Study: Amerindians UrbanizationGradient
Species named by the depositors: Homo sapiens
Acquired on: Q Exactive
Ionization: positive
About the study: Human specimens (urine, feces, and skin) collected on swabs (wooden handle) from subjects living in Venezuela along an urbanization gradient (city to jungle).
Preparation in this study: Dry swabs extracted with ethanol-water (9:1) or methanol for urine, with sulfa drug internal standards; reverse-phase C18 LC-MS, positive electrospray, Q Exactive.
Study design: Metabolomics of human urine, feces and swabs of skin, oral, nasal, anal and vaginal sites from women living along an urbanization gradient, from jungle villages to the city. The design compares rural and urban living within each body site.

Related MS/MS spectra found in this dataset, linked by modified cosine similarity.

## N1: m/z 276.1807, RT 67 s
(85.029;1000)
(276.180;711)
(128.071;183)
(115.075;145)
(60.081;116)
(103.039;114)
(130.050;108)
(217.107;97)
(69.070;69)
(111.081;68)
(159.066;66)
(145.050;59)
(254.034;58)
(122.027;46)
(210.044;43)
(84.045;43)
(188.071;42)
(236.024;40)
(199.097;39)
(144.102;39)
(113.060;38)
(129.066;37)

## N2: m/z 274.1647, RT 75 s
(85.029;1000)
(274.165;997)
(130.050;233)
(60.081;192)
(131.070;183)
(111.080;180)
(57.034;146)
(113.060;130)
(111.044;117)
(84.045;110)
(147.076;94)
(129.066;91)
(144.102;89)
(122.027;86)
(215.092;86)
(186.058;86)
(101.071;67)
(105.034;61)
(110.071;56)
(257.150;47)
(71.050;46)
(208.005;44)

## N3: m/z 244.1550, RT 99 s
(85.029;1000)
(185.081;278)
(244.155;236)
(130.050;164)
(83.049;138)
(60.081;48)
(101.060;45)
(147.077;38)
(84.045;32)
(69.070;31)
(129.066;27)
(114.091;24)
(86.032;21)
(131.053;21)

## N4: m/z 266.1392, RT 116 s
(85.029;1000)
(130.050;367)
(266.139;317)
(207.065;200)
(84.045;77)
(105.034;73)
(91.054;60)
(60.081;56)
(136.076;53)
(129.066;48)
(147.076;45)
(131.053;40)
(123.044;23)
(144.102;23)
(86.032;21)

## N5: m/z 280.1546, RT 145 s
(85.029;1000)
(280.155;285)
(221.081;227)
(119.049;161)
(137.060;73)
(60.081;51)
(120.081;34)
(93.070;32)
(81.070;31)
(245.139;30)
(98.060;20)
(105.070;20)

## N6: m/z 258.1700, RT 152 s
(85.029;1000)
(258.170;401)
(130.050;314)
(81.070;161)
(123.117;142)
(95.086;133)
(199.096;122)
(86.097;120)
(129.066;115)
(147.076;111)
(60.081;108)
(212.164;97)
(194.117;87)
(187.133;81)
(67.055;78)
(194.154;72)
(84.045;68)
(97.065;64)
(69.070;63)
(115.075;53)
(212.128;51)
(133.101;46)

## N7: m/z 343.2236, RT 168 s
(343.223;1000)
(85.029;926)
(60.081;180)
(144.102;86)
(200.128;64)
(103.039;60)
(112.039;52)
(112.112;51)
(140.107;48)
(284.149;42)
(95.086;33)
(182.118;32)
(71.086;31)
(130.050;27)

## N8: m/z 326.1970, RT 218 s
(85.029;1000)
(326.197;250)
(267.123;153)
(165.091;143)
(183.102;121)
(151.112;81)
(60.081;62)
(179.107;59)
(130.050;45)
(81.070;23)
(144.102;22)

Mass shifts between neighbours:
N8 - N4: 60.058 (+C3H8O)
N8 - N3: 82.042 (+C5H6O)
N8 - N5: 46.042 (+C2H6O)
N7 - N8: 17.027 (+H3N)
N1 - N3: 32.026 (+CH4O)
N6 - N3: 14.015 (+CH2)
N2 - N3: 30.010 (+CH2O)

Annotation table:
N4: C14H20NO4, [M]+: Benzoyl-carnitine or an isomer (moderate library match). C[N+](C)(C)CC(CC(=O)O)OC(=O)c1ccccc1. Belongs to Benzene and substituted derivatives.
N8: Fragments are those of a acylcarnitine. Mass fits CAR 10:3;O, C17H27NO5, as [M+H]+.
N3: The ion is C12H22NO4+. Class: Fatty Acyls.
N5: Main product ions: 221.081 C12H13O4+, 137.060 C8H9O2+, 119.049 C8H7O+, 85.029 C4H5O2+. C15H22NO4+; most likely C15H22NO4 as [M]+. No structure assigned. Class: Benzene and substituted derivatives. (p = 0.87)
N7: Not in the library, but it fragments like CAR 8:1 offset by +57.0215 = +C2H3NO. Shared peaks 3, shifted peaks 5. Formula C17H30N2O5, [M+H]+. The scaffold is a hypothesis.
N1: Assigned ions: 128.071 C6H10NO2+, 85.029 C4H5O2+. acylcarnitine; CAR 6:0;O; C13H25NO5; [M+H]+.
N6: Lipid: CAR 6:1 (C13H23NO4, [M+H]+).
N2: CAR 6:1;O, C13H23NO5, [M+H]+; acylcarnitine by its class-specific fragments.
